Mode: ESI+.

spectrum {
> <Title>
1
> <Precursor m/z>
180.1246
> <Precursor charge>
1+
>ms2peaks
180.124;17 [C8H14N5+ (precursor)]  139.988;11  139.098;22 [C6H11N4+ loss of C2H3N]  138.103;20 [C7H12N3+ loss of CH2N2]  138.086;14
137.082;100 [C6H9N4+ loss of C2H5N]  123.081;10  116.972;15  97.076;12 [C5H9N2+ loss of C3H5N3]  95.060;28 [C5H7N2+ loss of C3H7N3]
}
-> Composition C8H14N5+; not identified further. (p = 0.99). It comes off at 7.3 min.

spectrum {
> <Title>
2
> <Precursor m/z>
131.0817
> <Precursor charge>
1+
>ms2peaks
115.964;11  92.037;11  89.002;17  88.004;54  85.076;100 [C4H9N2+ loss of CH2O2]
72.081;34 [C4H10N+ loss of CHNO2]  65.026;13 [C4H3N+•]  62.929;13  60.045;26 [C2H6NO+ loss of C3H5NO]  59.061;11 [C2H7N2+ loss of C3H4O2]
}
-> C5H11N2O2+; most likely C5H10N2O2 as [M+H]+. No structure assigned. (p = 0.90). It comes off at 7.3 min.

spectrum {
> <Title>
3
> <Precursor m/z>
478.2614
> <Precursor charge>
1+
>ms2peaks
478.262;16 [C26H40NO5S+ (precursor)]  335.237;15 [C24H31O+ loss of C2H9NO4S]  307.242;29 [C23H31+ loss of C3H9NO5S]  253.195;20 [C19H25+]  213.164;14 [C16H21+]
199.148;17 [C15H19+]  197.133;23 [C15H17+]  159.117;15 [C12H15+]  145.101;12 [C11H13+]  126.022;100 [C2H8NO3S+]
}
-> Composition C26H40NO5S+; not identified further. Possibly formed in the source. (p = 0.93). It comes off at 3.4 min.

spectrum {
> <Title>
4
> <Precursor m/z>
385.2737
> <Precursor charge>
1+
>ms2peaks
385.274;61 [C25H37O3+ (precursor)]  131.086;56 [C10H11+]  119.086;43 [C9H11+]  105.070;60 [C8H9+]  95.086;56 [C7H11+]
93.070;89 [C7H9+]  91.054;75 [C7H7+]  81.070;72 [C6H9+]  79.054;88 [C6H7+]  67.055;100 [C5H7+]
}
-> Composition C25H37O3+; not identified further. (p = 0.99). It comes off at 5.3 min.

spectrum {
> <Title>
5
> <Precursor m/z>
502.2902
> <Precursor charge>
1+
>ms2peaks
502.291;15 [C23H46NNaO7P+ (precursor)]  460.252;18  459.248;100 [C21H41NaO7P+ loss of C2H5N]  441.237;24 [C21H39NaO6P+ loss of C2H7NO]  339.289;48 [C21H39O3+ loss of C2H7NNaO4P]
195.003;24 [C3H9NaO6P+]  176.992;8 [C3H7NaO5P+]  145.998;9 [C2H6NNaO3P+]  120.966;32  90.977;12
}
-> C23H46NNaO7P+; most likely C23H46NO7P as [M+Na]+. No structure assigned. (p = 0.95). It comes off at 5.4 min.

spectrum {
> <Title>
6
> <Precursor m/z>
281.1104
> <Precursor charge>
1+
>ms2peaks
281.111;100 [C17H17N2S+ (precursor)]  235.006;5  234.962;7  216.951;10  165.048;7 [C8H9N2S+ loss of C9H8]
164.040;15 [C8H8N2S+•]  163.033;15 [C8H7N2S+ loss of C9H10]  117.070;18 [C9H9+ loss of C8H8N2S]  90.977;5  82.945;9
}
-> Composition C17H17N2S+; not identified further. Another ion of the same compound would help confirm this. (p = 0.96). It comes off at 3.3 min.

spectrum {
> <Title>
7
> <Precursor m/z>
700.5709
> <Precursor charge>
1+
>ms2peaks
563.997;6  542.485;6  298.681;6  282.279;9 [C18H36NO+]  265.272;21
264.268;100 [C18H34N+]  252.269;12 [C17H34N+]  194.131;6  114.962;6  92.038;5
}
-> hexosylceramide; HexCer 18:1;O2/16:0; C40H77NO8; [M+H]+. It comes off at 8.1 min.

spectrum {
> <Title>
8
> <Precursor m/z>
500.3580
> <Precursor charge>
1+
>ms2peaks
447.310;31 [C27H43O5+ loss of 2 H2O + NH3]  430.304;29  429.299;100 [C27H41O4+ loss of H9NO3]  411.289;23 [C27H39O3+ loss of H11NO4]  367.299;17 [C26H39O+ loss of CH11NO6]
253.195;49 [C19H25+]  213.164;15 [C16H21+]  173.081;32 [C8H13O4+]  159.117;17 [C12H15+]  85.065;20 [C5H9O+]
}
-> C27H50NO7+; most likely C27H46O7 as [M+NH4]+. No structure assigned. (p = 0.95). It comes off at 3.9 min.
Structure candidates for C27H46O7 [M+NH4]+, most likely first: CC(CCC(O)C(CO)C(=O)O)C1CCC2C3C(O)CC4CC(O)CCC4(C)C3CC(O)C12C (in silico): 8%; CC(CCC(O)C(C)C(=O)O)C1CCC2C3C(O)CC4CC(O)CC(O)C4(C)C3CC(O)C12C: 3%; something else: 89%

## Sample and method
Sample origin: Mus sp.
MS platform: Q Exactive
Material: small intestine lumen contents
Title: Mice GI lumen contents
Accession: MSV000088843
